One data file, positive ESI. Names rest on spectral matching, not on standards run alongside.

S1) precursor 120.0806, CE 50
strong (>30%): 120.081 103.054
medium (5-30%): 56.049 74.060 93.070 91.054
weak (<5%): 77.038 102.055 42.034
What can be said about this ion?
The ion is C8H10N+. Possibly formed in the source. Estimated probability 1.00. RT 1024 s.
Peak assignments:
  56.049 C3H6N+ (C5H4 lost)
  77.038 C6H5+ (C2H5N lost)
  91.054 C7H7+ (CH3N lost)
  93.070 C7H9+ (HCN lost)
  103.054 C8H7+ (NH3 lost)
  120.081 C8H10N+ precursor

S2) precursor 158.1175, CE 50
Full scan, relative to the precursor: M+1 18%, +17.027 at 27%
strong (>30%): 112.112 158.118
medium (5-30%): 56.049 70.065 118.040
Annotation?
Likely formula C8H15NO2 ([M+H]+, ion C8H16NO2+). Likely class: Carboxylic acids and derivatives. Estimated probability 0.90. RT 1024 s.
Possible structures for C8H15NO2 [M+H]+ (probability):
  5,5-dimethylpiperidinium-2-carboxylate, CC1(C)CCC(C(=O)O)NC1 0.04
  1,3-dimethylpiperidine-2-carboxylic acid, CC1CCCN(C)C1C(=O)O 0.04
  1,4-dimethylpiperidine-2-carboxylic acid, CC1CCN(C)C(C(=O)O)C1 (in silico) 0.03
  something else 0.89
Peak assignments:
  56.049 C3H6N+
  70.065 C4H8N+ (C4H8O2 lost)
  112.112 C7H14N+ (CH2O2 lost)
  158.118 C8H16NO2+ precursor

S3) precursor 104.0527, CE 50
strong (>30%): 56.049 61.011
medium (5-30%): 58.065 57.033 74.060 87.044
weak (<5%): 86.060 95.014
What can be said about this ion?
The ion is C4H10NS+. Possibly formed in the source. Estimated probability 1.00. RT 1025 s.
Peak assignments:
  56.049 C3H6N+ (CH4S lost)
  58.065 C3H8N+ (CH2S lost)
  61.011 C2H5S+ (C2H5N lost)

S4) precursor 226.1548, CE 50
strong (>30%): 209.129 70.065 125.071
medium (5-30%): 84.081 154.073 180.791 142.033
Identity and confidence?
Likely formula C11H19N3O2 ([M+H]+, ion C11H20N3O2+). Estimated probability 0.81. RT 1025 s.
Possible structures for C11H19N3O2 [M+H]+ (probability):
  NCCCCC1NC(=O)C2CCCN2C1=O 0.30
  something else 0.70
Peak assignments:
  70.065 C4H8N+
  84.081 C5H10N+
  125.071 C6H9N2O+
  154.073 C7H10N2O2+•
  209.129 C11H17N2O2+ (NH3 lost)

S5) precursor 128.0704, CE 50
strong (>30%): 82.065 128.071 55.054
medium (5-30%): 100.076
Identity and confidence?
The ion is C6H10NO2+. Estimated probability 1.00. RT 1024 s.
Possible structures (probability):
  O=C(O)C1=NCCCC1 as [M+H]+ 0.31
  Isoguvacine, O=C(O)C1=CCNCC1 as [M+H]+ 0.07
  O=C(O)C1CCC(O)CN1 as [M+H-H2O]+ 0.04
  4-Methylene-proline, C=C1CNC(C(=O)O)C1 as [M+H]+ 0.04
  something else 0.54
Peak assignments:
  55.054 C4H7+ (C2H3NO2 lost)
  82.065 C5H8N+ (CH2O2 lost)
  100.076 C5H10NO+ (CO lost)
  128.071 C6H10NO2+ precursor

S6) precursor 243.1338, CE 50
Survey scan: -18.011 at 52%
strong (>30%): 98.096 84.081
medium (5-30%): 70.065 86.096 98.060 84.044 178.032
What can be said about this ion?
The ion is C11H19N2O4+. Estimated probability 0.99. RT 1024 s.
Peak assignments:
  70.065 C4H8N+
  84.044 C4H6NO+
  84.081 C5H10N+
  86.096 C5H12N+
  98.060 C5H8NO+
  98.096 C6H12N+

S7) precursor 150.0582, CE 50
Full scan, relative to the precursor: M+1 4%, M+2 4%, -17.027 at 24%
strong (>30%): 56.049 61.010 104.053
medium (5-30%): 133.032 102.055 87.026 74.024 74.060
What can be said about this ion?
[M+H]+ of Methionine (C5H11NO2S); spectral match. CSCCC(N)C(=O)O. RT 1025 s.
Peak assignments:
  56.049 C3H6N+ (C2H6O2S lost)
  61.010 C2H5S+ (C3H7NO2 lost)
  74.024 C2H4NO2+ (C3H8S lost)
  74.060 C3H8NO+ (C2H4OS lost)
  87.026 C4H7S+ (CH5NO2 lost)
  102.055 C4H8NO2+ (CH4S lost)
  104.053 C4H10NS+ (CH2O2 lost)
  133.032 C5H9O2S+ (NH3 lost)

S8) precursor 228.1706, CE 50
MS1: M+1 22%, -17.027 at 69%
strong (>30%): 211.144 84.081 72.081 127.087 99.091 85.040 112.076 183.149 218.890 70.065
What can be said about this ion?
The ion is C11H22N3O2+. Estimated probability 0.97. RT 1025 s.
Possible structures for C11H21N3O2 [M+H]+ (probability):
  3-(4-aminobutyl)-6-propan-2-ylpiperazine-2,5-dione, CC(C)C1NC(=O)C(CCCCN)NC1=O (in silico) 0.10
  something else 0.90
Peak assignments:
  70.065 C4H8N+
  72.081 C4H10N+
  84.081 C5H10N+
  85.040 C3H5N2O+
  99.091 C5H11N2+
  112.076 C6H10NO+
  127.087 C6H11N2O+
  183.149 C10H19N2O+ (CH3NO lost)
  211.144 C11H19N2O2+ (NH3 lost)

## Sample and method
Organism: Escherichia coli
Acquired on: Thermo Orbitrap Exploris 240
Sample: strain: clinical isolate; dose: 4x MIC; time: 4 h; material: culture supernatant
Title: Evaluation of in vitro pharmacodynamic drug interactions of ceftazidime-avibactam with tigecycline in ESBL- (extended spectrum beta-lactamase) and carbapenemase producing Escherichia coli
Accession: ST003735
